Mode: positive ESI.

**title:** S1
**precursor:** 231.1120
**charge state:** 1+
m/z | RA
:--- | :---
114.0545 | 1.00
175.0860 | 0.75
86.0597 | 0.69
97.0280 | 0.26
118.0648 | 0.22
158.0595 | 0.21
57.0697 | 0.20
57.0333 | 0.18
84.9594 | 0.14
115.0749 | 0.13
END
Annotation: Composition C13H15N2O2+; not identified further. Retention 12.1 min.
Assigned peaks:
  57.0333: C3H5O+
  57.0697: C4H9+
  86.0597: C4H8NO+
  97.0280: C5H5O2+
  114.0545: C5H8NO2+
  115.0749: C6H11O2+
  118.0648: C8H8N+
  158.0595: C10H8NO+ loss of C3H7NO
  175.0860: C10H11N2O+ loss of C3H4O

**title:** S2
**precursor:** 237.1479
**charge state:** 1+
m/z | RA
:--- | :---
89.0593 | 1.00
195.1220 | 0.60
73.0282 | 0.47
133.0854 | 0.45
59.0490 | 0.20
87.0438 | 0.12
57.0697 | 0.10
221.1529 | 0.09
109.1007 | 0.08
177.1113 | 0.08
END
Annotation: Ion C14H21O3+, likely [M+H]+ of C14H20O3; structure open. Retention 12.1 min.
Assigned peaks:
  57.0697: C4H9+
  59.0490: C3H7O+
  73.0282: C3H5O2+
  87.0438: C4H7O2+
  109.1007: C8H13+

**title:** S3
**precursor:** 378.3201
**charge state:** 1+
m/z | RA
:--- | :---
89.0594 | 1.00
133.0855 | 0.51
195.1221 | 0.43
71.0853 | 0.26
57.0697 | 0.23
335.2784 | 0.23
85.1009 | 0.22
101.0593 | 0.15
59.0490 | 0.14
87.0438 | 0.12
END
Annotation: Composition C20H44NO5+; not identified further. Retention 12.0 min.
Assigned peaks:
  57.0697: C4H9+
  59.0490: C3H7O+
  71.0853: C5H11+
  85.1009: C6H13+
  87.0438: C4H7O2+
  101.0593: C5H9O2+
  195.1221: C8H19O5+
  335.2784: C18H39O5+ loss of C2H5N

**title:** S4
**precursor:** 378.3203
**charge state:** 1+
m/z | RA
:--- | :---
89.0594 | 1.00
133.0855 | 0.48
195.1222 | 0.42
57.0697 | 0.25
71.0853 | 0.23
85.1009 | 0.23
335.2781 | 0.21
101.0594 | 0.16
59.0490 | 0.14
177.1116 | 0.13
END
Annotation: Composition C20H44NO5+; not identified further. Likely class: Organooxygen compounds. Retention 12.0 min.
Assigned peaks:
  57.0697: C4H9+
  59.0490: C3H7O+
  71.0853: C5H11+
  85.1009: C6H13+
  101.0594: C5H9O2+
  195.1222: C8H19O5+
  335.2781: C18H39O5+ loss of C2H5N

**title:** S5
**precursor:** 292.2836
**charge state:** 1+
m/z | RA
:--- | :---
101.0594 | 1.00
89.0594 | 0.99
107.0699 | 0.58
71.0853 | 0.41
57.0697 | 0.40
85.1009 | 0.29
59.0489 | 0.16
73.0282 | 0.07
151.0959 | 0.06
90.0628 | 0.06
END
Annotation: Ion C16H38NO3+, likely [M+NH4]+ of C16H34O3; structure open. Likely class: Organooxygen compounds. Retention 12.1 min.
Chance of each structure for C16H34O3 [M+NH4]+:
  0.10 2-(2-dodecoxyethoxy)ethanol, CCCCCCCCCCCCOCCOCCO
  0.90 not listed
Assigned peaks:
  57.0697: C4H9+
  59.0489: C3H7O+
  71.0853: C5H11+
  73.0282: C3H5O2+
  85.1009: C6H13+
  101.0594: C5H9O2+
  107.0699: C4H11O3+

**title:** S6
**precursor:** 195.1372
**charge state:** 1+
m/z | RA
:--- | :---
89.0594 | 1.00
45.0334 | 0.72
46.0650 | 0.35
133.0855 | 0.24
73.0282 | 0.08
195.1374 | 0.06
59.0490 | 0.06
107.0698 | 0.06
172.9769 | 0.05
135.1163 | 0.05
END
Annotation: Ion C12H19O2+, likely [M+H]+ of C12H18O2; structure open. Retention 12.1 min.
Assigned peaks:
  45.0334: C2H5O+
  59.0490: C3H7O+
  73.0282: C3H5O2+
  135.1163: C10H15+ loss of C2H4O2
  195.1374: C12H19O2+ (precursor)

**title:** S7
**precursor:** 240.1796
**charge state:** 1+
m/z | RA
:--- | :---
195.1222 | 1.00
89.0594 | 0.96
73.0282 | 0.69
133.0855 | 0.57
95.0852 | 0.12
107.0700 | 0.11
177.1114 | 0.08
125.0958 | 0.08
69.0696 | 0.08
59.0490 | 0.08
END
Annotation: Ion C10H26NO5+, likely [M+NH4]+ of C10H22O5; structure open. Retention 12.1 min.
Assigned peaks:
  59.0490: C3H7O+
  69.0696: C5H9+
  73.0282: C3H5O2+
  89.0594: C4H9O2+
  95.0852: C7H11+
  107.0700: C4H11O3+
  125.0958: C8H13O+
  177.1114: C8H17O4+ loss of C2H9NO
  195.1222: C8H19O5+ loss of C2H7N

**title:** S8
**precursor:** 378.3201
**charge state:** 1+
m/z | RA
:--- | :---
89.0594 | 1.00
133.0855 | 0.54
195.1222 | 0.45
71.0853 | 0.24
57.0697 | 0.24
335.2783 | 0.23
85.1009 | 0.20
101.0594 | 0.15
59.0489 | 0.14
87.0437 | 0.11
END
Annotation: Composition C20H44NO5+; not identified further. Likely class: Organooxygen compounds. Retention 12.0 min.
Assigned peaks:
  57.0697: C4H9+
  59.0489: C3H7O+
  71.0853: C5H11+
  85.1009: C6H13+
  87.0437: C4H7O2+
  101.0594: C5H9O2+
  195.1222: C8H19O5+
  335.2783: C18H39O5+ loss of C2H5N

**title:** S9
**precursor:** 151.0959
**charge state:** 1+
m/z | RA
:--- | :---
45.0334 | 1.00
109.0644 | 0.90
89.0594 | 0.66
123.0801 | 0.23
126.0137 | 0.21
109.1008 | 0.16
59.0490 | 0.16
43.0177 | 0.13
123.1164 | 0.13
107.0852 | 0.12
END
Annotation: Ion C6H15O4+, likely [M+H]+ of C6H14O4; structure open. Retention 12.0 min.
Chance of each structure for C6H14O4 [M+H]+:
  0.29 Triethylene glycol, OCCOCCOCCO
  0.71 not listed
Assigned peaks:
  43.0177: C2H3O+
  45.0334: C2H5O+
  59.0490: C3H7O+ loss of C3H8O3
  89.0594: C4H9O2+ loss of C2H6O2

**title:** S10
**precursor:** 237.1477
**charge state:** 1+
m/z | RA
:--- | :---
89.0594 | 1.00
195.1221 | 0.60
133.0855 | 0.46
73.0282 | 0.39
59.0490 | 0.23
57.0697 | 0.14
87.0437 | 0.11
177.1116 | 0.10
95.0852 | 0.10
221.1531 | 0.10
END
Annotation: Ion C14H21O3+, likely [M+H]+ of C14H20O3; structure open. Retention 12.1 min.
Assigned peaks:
  57.0697: C4H9+
  59.0490: C3H7O+
  73.0282: C3H5O2+
  87.0437: C4H7O2+
  95.0852: C7H11+

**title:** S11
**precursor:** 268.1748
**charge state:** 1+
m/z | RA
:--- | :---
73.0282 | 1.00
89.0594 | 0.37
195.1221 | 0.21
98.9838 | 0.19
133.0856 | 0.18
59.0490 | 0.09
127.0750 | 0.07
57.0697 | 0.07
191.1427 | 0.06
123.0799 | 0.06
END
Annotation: Ion C11H26NO6+, likely [M+NH4]+ of C11H22O6; structure open. Retention 12.0 min.
Assigned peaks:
  57.0697: C4H9+
  59.0490: C3H7O+
  73.0282: C3H5O2+
  89.0594: C4H9O2+
  123.0799: C8H11O+
  127.0750: C7H11O2+
  133.0856: C6H13O3+
  195.1221: C8H19O5+ loss of C3H7NO

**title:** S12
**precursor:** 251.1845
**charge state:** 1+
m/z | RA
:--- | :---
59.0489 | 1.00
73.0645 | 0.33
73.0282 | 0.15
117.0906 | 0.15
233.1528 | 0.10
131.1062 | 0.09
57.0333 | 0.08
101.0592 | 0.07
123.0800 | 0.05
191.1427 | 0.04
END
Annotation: Ion C12H27O5+, likely [M+H]+ of C12H26O5; structure open. Retention 12.0 min.
Assigned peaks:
  57.0333: C3H5O+
  59.0489: C3H7O+
  73.0282: C3H5O2+
  73.0645: C4H9O+
  101.0592: C5H9O2+
  117.0906: C6H13O2+
  123.0800: C8H11O+
  131.1062: C7H15O2+

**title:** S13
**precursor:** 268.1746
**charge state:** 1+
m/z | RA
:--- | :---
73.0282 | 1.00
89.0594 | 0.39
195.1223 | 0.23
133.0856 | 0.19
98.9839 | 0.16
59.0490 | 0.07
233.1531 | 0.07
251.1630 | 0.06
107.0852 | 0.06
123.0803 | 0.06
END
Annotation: Ion C11H26NO6+, likely [M+NH4]+ of C11H22O6; structure open. Retention 12.0 min.
Assigned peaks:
  59.0490: C3H7O+
  73.0282: C3H5O2+
  89.0594: C4H9O2+
  107.0852: C8H11+
  123.0803: C8H11O+
  133.0856: C6H13O3+
  195.1223: C8H19O5+ loss of C3H7NO

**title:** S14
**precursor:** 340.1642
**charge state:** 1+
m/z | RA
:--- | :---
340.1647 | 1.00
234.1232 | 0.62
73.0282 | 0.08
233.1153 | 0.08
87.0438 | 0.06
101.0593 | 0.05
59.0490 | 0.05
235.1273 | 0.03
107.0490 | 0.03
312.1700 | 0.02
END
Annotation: Ion C19H22N3O3+, likely [M+H]+ of C19H21N3O3; structure open. Retention 12.1 min.
Assigned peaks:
  59.0490: C3H7O+
  73.0282: C3H5O2+
  87.0438: C4H7O2+
  101.0593: C5H9O2+
  107.0490: C7H7O+
  233.1153: C12H15N3O2+•
  234.1232: C12H16N3O2+
  340.1647: C19H22N3O3+ (precursor)

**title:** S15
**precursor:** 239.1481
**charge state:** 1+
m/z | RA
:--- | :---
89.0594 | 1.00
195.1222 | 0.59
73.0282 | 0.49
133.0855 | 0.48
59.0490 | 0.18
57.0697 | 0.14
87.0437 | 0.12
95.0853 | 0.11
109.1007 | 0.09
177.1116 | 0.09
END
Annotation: Composition C10H23O6+; not identified further. May be an in-source fragment. Retention 12.1 min.
Assigned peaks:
  57.0697: C4H9+
  59.0490: C3H7O+
  73.0282: C3H5O2+
  87.0437: C4H7O2+
  89.0594: C4H9O2+
  95.0853: C7H11+
  109.1007: C8H13+
  133.0855: C6H13O3+
  177.1116: C8H17O4+ loss of C2H6O2
  195.1222: C8H19O5+ loss of C2H4O

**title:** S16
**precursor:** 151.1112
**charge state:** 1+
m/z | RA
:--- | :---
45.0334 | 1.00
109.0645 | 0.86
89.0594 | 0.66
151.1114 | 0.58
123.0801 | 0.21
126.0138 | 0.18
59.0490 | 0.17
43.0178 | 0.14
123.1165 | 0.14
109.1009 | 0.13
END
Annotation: Composition C10H15O+; not identified further. May be an in-source fragment. Retention 12.0 min.
Assigned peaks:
  43.0178: C2H3O+
  45.0334: C2H5O+
  59.0490: C3H7O+ loss of C7H8
  109.0645: C7H9O+ loss of C3H6
  109.1009: C8H13+ loss of C2H2O
  123.0801: C8H11O+ loss of C2H4
  123.1165: C9H15+ loss of CO
  151.1114: C10H15O+ (precursor)

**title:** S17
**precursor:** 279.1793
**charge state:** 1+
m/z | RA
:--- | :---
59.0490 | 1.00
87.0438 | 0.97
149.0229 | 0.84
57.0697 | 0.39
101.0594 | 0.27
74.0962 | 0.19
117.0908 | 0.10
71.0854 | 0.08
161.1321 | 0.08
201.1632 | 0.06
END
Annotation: Composition C13H27O6+; not identified further. Retention 12.1 min.
Assigned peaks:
  57.0697: C4H9+
  59.0490: C3H7O+
  71.0854: C5H11+
  87.0438: C4H7O2+
  101.0594: C5H9O2+
  117.0908: C6H13O2+
  161.1321: C12H17+

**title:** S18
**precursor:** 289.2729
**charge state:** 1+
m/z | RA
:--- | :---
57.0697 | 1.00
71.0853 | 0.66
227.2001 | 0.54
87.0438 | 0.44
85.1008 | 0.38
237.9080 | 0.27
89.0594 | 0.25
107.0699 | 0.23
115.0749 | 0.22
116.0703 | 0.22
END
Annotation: Ion C17H37O3+, likely [M+H]+ of C17H36O3; structure open. Retention 12.1 min.
Assigned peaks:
  57.0697: C4H9+
  71.0853: C5H11+
  85.1008: C6H13+
  87.0438: C4H7O2+
  107.0699: C4H11O3+
  115.0749: C6H11O2+
  227.2001: C14H27O2+ loss of C3H10O

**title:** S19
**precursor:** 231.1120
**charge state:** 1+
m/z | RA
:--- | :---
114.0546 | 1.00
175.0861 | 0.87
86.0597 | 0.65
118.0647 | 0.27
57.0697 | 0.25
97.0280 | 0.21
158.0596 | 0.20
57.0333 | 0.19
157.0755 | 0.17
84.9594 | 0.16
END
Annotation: Composition C13H15N2O2+; not identified further. Retention 12.1 min.
Assigned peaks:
  57.0333: C3H5O+
  57.0697: C4H9+
  86.0597: C4H8NO+
  97.0280: C5H5O2+
  114.0546: C5H8NO2+
  118.0647: C8H8N+
  157.0755: C10H9N2+ loss of C3H6O2
  158.0596: C10H8NO+ loss of C3H7NO
  175.0861: C10H11N2O+ loss of C3H4O

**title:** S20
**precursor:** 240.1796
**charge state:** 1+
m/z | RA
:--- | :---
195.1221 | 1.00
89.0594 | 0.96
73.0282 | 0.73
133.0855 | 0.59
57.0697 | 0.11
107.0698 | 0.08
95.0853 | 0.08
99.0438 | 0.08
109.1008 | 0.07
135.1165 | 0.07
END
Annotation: Ion C10H26NO5+, likely [M+NH4]+ of C10H22O5; structure open. Retention 12.1 min.
Assigned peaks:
  57.0697: C4H9+
  73.0282: C3H5O2+
  89.0594: C4H9O2+
  95.0853: C7H11+
  99.0438: C5H7O2+
  107.0698: C4H11O3+
  109.1008: C8H13+
  195.1221: C8H19O5+ loss of C2H7N

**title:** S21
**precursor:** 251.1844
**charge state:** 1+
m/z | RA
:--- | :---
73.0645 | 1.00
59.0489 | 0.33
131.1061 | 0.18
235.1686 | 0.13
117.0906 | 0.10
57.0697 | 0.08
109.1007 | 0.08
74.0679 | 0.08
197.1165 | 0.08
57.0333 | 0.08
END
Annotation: Ion C12H27O5+, likely [M+H]+ of C12H26O5; structure open. Retention 12.0 min.
Assigned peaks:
  57.0333: C3H5O+
  57.0697: C4H9+
  59.0489: C3H7O+
  73.0645: C4H9O+
  109.1007: C8H13+
  117.0906: C6H13O2+
  131.1061: C7H15O2+

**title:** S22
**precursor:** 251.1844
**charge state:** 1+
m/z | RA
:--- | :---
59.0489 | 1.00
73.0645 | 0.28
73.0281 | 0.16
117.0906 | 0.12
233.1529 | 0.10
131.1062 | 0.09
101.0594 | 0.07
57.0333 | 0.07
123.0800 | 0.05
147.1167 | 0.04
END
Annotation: Ion C12H27O5+, likely [M+H]+ of C12H26O5; structure open. Retention 12.0 min.
Assigned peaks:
  57.0333: C3H5O+
  59.0489: C3H7O+
  73.0281: C3H5O2+
  73.0645: C4H9O+
  101.0594: C5H9O2+
  117.0906: C6H13O2+
  123.0800: C8H11O+
  131.1062: C7H15O2+
  147.1167: C11H15+

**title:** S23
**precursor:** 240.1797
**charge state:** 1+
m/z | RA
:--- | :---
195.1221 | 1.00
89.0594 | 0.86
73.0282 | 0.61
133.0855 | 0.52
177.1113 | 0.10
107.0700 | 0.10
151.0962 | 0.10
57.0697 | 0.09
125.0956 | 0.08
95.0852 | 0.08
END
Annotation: Ion C10H26NO5+, likely [M+NH4]+ of C10H22O5; structure open. Retention 12.0 min.
Assigned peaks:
  57.0697: C4H9+
  73.0282: C3H5O2+
  89.0594: C4H9O2+
  95.0852: C7H11+
  107.0700: C4H11O3+
  125.0956: C8H13O+
  151.0962: C6H15O4+ loss of C4H11NO
  177.1113: C8H17O4+ loss of C2H9NO
  195.1221: C8H19O5+ loss of C2H7N

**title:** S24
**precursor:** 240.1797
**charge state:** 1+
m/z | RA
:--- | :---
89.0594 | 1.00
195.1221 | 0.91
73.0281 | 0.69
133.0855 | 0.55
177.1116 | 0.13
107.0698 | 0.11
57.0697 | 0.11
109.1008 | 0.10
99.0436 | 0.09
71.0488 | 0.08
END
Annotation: Ion C10H26NO5+, likely [M+NH4]+ of C10H22O5; structure open. Retention 12.1 min.
Assigned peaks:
  57.0697: C4H9+
  71.0488: C4H7O+
  73.0281: C3H5O2+
  89.0594: C4H9O2+
  99.0436: C5H7O2+
  107.0698: C4H11O3+
  109.1008: C8H13+
  177.1116: C8H17O4+ loss of C2H9NO
  195.1221: C8H19O5+ loss of C2H7N

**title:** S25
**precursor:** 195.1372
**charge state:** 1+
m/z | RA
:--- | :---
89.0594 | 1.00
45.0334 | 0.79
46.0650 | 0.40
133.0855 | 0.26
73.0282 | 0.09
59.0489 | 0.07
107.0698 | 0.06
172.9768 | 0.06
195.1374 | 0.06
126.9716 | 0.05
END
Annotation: Ion C12H19O2+, likely [M+H]+ of C12H18O2; structure open. Retention 12.1 min.
Assigned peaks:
  45.0334: C2H5O+
  59.0489: C3H7O+
  73.0282: C3H5O2+
  195.1374: C12H19O2+ (precursor)

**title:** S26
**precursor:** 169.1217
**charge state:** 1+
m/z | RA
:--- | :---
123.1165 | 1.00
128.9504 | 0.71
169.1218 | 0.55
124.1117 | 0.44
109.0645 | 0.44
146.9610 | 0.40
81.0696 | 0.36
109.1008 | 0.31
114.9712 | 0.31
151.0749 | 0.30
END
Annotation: Ion C10H17O2+, likely [M+H]+ of C10H16O2; structure open. Retention 12.1 min.
Assigned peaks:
  81.0696: C6H9+ loss of C4H8O2
  109.0645: C7H9O+ loss of C3H8O
  109.1008: C8H13+ loss of C2H4O2
  123.1165: C9H15+ loss of CH2O2
  169.1218: C10H17O2+ (precursor)

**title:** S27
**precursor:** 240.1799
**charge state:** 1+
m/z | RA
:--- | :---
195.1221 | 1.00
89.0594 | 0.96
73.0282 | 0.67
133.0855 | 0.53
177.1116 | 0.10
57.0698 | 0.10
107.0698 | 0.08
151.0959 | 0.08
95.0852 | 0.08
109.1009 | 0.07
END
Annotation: Ion C10H26NO5+, likely [M+NH4]+ of C10H22O5; structure open. Retention 12.1 min.
Assigned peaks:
  57.0698: C4H9+
  73.0282: C3H5O2+
  89.0594: C4H9O2+
  95.0852: C7H11+
  107.0698: C4H11O3+
  109.1009: C8H13+
  151.0959: C6H15O4+ loss of C4H11NO
  177.1116: C8H17O4+ loss of C2H9NO
  195.1221: C8H19O5+ loss of C2H7N

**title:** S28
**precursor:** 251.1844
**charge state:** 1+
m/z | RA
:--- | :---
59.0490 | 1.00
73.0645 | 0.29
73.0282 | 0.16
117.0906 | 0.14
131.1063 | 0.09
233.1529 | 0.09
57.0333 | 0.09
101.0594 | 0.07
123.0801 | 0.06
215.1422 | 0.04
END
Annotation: Ion C12H27O5+, likely [M+H]+ of C12H26O5; structure open. Retention 12.0 min.
Assigned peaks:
  57.0333: C3H5O+
  59.0490: C3H7O+
  73.0282: C3H5O2+
  73.0645: C4H9O+
  101.0594: C5H9O2+
  117.0906: C6H13O2+
  123.0801: C8H11O+
  131.1063: C7H15O2+

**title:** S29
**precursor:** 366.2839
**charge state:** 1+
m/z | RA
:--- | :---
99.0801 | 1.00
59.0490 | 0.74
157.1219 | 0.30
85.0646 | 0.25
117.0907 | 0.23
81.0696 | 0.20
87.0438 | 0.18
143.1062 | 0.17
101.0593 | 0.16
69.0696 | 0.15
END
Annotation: Ion C18H40NO6+, likely [M+NH4]+ of C18H36O6; structure open. Retention 12.0 min.
Assigned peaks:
  59.0490: C3H7O+
  69.0696: C5H9+
  81.0696: C6H9+
  85.0646: C5H9O+
  87.0438: C4H7O2+
  99.0801: C6H11O+
  101.0593: C5H9O2+
  117.0907: C6H13O2+
  143.1062: C8H15O2+
  157.1219: C9H17O2+

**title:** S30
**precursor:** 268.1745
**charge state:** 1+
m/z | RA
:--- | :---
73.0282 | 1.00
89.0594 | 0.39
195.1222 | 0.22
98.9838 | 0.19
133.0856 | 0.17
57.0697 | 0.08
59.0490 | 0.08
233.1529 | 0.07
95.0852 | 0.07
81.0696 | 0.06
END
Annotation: Ion C11H26NO6+, likely [M+NH4]+ of C11H22O6; structure open. Retention 12.0 min.
Assigned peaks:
  57.0697: C4H9+
  59.0490: C3H7O+
  73.0282: C3H5O2+
  81.0696: C6H9+
  89.0594: C4H9O2+
  95.0852: C7H11+
  133.0856: C6H13O3+
  195.1222: C8H19O5+ loss of C3H7NO

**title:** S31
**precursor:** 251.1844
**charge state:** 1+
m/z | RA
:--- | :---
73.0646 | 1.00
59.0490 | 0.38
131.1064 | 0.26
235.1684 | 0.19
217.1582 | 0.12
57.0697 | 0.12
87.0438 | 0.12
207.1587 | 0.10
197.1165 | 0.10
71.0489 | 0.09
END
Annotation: Ion C12H27O5+, likely [M+H]+ of C12H26O5; structure open. Retention 12.1 min.
Assigned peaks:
  57.0697: C4H9+
  59.0490: C3H7O+
  71.0489: C4H7O+
  73.0646: C4H9O+
  87.0438: C4H7O2+
  131.1064: C7H15O2+
  207.1587: C10H23O4+ loss of C2H4O

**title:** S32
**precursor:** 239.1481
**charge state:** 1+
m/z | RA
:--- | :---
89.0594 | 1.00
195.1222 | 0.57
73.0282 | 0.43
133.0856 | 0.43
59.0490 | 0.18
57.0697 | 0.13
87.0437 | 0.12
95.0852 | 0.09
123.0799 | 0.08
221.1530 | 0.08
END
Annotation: Composition C10H23O6+; not identified further. May be an in-source fragment. Retention 12.1 min.
Assigned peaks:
  57.0697: C4H9+
  59.0490: C3H7O+
  73.0282: C3H5O2+
  87.0437: C4H7O2+
  89.0594: C4H9O2+
  95.0852: C7H11+
  123.0799: C8H11O+
  133.0856: C6H13O3+
  195.1222: C8H19O5+ loss of C2H4O

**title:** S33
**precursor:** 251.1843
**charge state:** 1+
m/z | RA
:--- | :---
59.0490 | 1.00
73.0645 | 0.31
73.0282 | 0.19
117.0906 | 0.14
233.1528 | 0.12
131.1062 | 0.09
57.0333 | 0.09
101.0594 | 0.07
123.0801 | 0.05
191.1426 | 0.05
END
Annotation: Ion C12H27O5+, likely [M+H]+ of C12H26O5; structure open. Likely class: Organooxygen compounds. Retention 12.0 min.
Assigned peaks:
  57.0333: C3H5O+
  59.0490: C3H7O+
  73.0282: C3H5O2+
  73.0645: C4H9O+
  101.0594: C5H9O2+
  117.0906: C6H13O2+
  123.0801: C8H11O+
  131.1062: C7H15O2+

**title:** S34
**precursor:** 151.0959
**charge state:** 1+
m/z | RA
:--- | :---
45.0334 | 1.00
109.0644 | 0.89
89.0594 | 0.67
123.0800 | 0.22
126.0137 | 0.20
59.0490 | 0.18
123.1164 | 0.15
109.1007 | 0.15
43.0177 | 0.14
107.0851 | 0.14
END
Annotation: Ion C6H15O4+, likely [M+H]+ of C6H14O4; structure open. Retention 12.0 min.
Chance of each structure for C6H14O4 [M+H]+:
  0.15 Triethylene glycol, OCCOCCOCCO
  0.85 not listed
Assigned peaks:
  43.0177: C2H3O+
  45.0334: C2H5O+
  59.0490: C3H7O+ loss of C3H8O3
  89.0594: C4H9O2+ loss of C2H6O2

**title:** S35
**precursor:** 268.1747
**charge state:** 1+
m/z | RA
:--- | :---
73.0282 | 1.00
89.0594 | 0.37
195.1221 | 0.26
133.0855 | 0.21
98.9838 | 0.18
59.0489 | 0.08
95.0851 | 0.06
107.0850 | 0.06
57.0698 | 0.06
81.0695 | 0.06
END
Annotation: Ion C11H26NO6+, likely [M+NH4]+ of C11H22O6; structure open. Retention 12.0 min.
Assigned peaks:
  57.0698: C4H9+
  59.0489: C3H7O+
  73.0282: C3H5O2+
  81.0695: C6H9+
  89.0594: C4H9O2+
  95.0851: C7H11+
  107.0850: C8H11+
  133.0855: C6H13O3+
  195.1221: C8H19O5+ loss of C3H7NO

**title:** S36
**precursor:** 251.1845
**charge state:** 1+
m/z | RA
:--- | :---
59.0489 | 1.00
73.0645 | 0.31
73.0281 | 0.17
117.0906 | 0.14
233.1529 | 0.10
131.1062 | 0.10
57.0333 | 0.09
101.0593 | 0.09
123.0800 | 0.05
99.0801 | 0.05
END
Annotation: Ion C12H27O5+, likely [M+H]+ of C12H26O5; structure open. Retention 12.0 min.
Assigned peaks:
  57.0333: C3H5O+
  59.0489: C3H7O+
  73.0281: C3H5O2+
  73.0645: C4H9O+
  99.0801: C6H11O+
  101.0593: C5H9O2+
  117.0906: C6H13O2+
  123.0800: C8H11O+
  131.1062: C7H15O2+

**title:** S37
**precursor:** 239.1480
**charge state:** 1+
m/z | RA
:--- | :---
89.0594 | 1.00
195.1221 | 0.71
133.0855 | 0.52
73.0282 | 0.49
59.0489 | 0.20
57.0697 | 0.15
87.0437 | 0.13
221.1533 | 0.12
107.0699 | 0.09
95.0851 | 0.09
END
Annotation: Composition C10H23O6+; not identified further. May be an in-source fragment. Retention 12.1 min.
Assigned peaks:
  57.0697: C4H9+
  59.0489: C3H7O+
  73.0282: C3H5O2+
  87.0437: C4H7O2+
  89.0594: C4H9O2+
  95.0851: C7H11+
  107.0699: C4H11O3+
  133.0855: C6H13O3+
  195.1221: C8H19O5+ loss of C2H4O

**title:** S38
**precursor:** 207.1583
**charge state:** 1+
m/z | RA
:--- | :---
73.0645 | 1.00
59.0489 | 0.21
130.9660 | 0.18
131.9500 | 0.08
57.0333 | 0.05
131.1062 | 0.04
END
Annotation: Ion C10H23O4+, likely [M+H]+ of C10H22O4; structure open. Retention 12.1 min.
Chance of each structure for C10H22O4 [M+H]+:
  0.37 COCC(C)OCC(C)OCC(C)O
  0.07 2-[2-(2-methoxypropoxy)propoxy]propan-1-ol, COC(C)COC(C)COC(C)CO
  0.05 1-[2-(2-methoxypropoxy)propoxy]propan-2-ol, COC(C)COC(C)COCC(C)O
  0.51 not listed
Assigned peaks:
  57.0333: C3H5O+
  59.0489: C3H7O+
  73.0645: C4H9O+

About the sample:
Sample origin: Archangium primigenium
Mass spectrometer: Orbitrap Fusion
Method: Orbitrap Fusion
Dataset: Dataset Creation from GNPS Molcular Networking
